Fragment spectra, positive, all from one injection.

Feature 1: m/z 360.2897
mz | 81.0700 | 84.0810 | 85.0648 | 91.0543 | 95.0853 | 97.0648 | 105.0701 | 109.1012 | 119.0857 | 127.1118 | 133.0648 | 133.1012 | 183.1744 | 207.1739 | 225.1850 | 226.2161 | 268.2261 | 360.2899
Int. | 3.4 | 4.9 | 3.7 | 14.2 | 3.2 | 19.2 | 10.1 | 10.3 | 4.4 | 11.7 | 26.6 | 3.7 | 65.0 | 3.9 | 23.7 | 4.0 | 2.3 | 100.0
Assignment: Ion formula C23H38NO2+; adduct and structure open. Eluted at 4.6 min.
Peak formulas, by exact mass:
m/z 360.2899 C23H38NO2+ (precursor)
m/z 226.2161 C14H28NO+
m/z 225.1850 C14H25O2+
m/z 207.1739 C14H23O+
m/z 183.1744 C12H23O+
m/z 133.1012 C10H13+
m/z 133.0648 C9H9O+
m/z 127.1118 C8H15O+
m/z 119.0857 C9H11+
m/z 109.1012 C8H13+
m/z 105.0701 C8H9+
m/z 97.0648 C6H9O+
m/z 95.0853 C7H11+
m/z 91.0543 C7H7+
m/z 85.0648 C5H9O+
m/z 84.0810 C5H10N+
m/z 81.0700 C6H9+

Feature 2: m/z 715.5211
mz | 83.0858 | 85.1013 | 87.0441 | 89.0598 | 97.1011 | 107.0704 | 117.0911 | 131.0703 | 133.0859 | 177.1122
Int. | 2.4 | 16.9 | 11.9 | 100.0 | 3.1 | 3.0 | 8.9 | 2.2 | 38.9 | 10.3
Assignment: Ion formula C36H75O13+; adduct and structure open. Eluted at 6.5 min.
Peak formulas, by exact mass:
m/z 177.1122 C8H17O4+
m/z 133.0859 C6H13O3+
m/z 117.0911 C6H13O2+
m/z 89.0598 C4H9O2+
m/z 87.0441 C4H7O2+
m/z 85.1013 C6H13+

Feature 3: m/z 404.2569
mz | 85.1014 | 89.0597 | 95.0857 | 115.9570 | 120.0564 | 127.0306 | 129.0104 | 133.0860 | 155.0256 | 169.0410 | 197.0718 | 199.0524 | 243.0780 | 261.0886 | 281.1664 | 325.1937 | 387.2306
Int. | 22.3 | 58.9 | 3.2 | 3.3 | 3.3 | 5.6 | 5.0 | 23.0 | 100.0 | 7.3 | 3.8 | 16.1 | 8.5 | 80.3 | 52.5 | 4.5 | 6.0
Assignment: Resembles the [M+NH4]+ spectrum of MG 18:3 (m/z 370.2952); the precursor differs by +Cl -H. That gives C21H35ClO4 ([M+NH4]+). The scaffold is a hypothesis. Eluted at 6.7 min.
Peak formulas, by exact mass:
m/z 261.0886 C12H18ClO4+
m/z 199.0524 C10H12ClO2+
m/z 155.0256 C8H8ClO+
m/z 129.0104 C6H6ClO+
m/z 127.0306 C7H8Cl+
m/z 85.1014 C6H13+

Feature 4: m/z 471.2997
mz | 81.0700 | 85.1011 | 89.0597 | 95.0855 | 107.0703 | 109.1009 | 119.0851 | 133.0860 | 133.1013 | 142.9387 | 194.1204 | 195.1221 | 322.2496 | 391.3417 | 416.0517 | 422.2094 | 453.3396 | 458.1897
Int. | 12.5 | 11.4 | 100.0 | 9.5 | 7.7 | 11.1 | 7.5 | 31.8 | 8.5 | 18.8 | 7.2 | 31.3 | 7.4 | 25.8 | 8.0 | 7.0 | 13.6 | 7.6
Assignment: Likely formula C22H46O8S ([M+H]+, ion C22H47O8S+). Eluted at 6.8 min.
Peak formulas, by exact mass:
m/z 391.3417 C22H47O5+ (SO3 lost)
m/z 195.1221 C8H19O5+
m/z 133.1013 C10H13+
m/z 133.0860 C6H13O3+
m/z 119.0851 C9H11+
m/z 109.1009 C8H13+
m/z 107.0703 C4H11O3+
m/z 95.0855 C7H11+
m/z 89.0597 C4H9O2+
m/z 85.1011 C6H13+
m/z 81.0700 C6H9+
Ranked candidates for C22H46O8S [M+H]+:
CCCCCCCCCCCCCCOCCOCCOCCOCCOS(=O)(=O)O, p=0.53
something else, p=0.47

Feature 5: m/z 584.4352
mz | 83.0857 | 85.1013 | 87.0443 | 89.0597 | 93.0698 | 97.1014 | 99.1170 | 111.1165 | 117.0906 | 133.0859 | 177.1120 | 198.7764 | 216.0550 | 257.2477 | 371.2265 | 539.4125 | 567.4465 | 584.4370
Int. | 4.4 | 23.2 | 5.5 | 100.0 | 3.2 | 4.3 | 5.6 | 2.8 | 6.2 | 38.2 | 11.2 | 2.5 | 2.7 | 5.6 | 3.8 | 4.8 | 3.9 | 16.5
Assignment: Likely formula C29H58O10 ([M+NH4]+, ion C29H62NO10+). Likely class: Carboxylic acids and derivatives. Eluted at 7.1 min.
Peak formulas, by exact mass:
m/z 584.4370 C29H62NO10+ (precursor)
m/z 257.2477 C16H33O2+
m/z 177.1120 C8H17O4+
m/z 133.0859 C6H13O3+
m/z 117.0906 C6H13O2+
m/z 99.1170 C7H15+
m/z 97.1014 C7H13+
m/z 89.0597 C4H9O2+
m/z 87.0443 C4H7O2+
m/z 85.1013 C6H13+
m/z 83.0857 C6H11+
Ranked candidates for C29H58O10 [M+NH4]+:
CCCCCCCCCCCCOCCOCCOCCOCCOCCOCCOCCOCCOC=O (in silico), p=0.12
CCCCCCCCCCCCOCCOCCOCCOCCOCCOCCOCCOCCC(=O)O, p=0.03
something else, p=0.85

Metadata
Organism listed for the study: Homo sapiens
MS platform: Q Exactive
Preparation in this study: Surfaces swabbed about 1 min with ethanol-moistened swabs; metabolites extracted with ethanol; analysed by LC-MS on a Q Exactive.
Study design: Surface swabs from homes were collected with ethanol-moistened swabs and extracted with ethanol to characterise the chemistry of the indoor human habitat. Runs are swab samples from surfaces plus solvent blanks.
Setting: house
Material: surface swab
Extract: ethanol
Data set: Homechem LCMS data
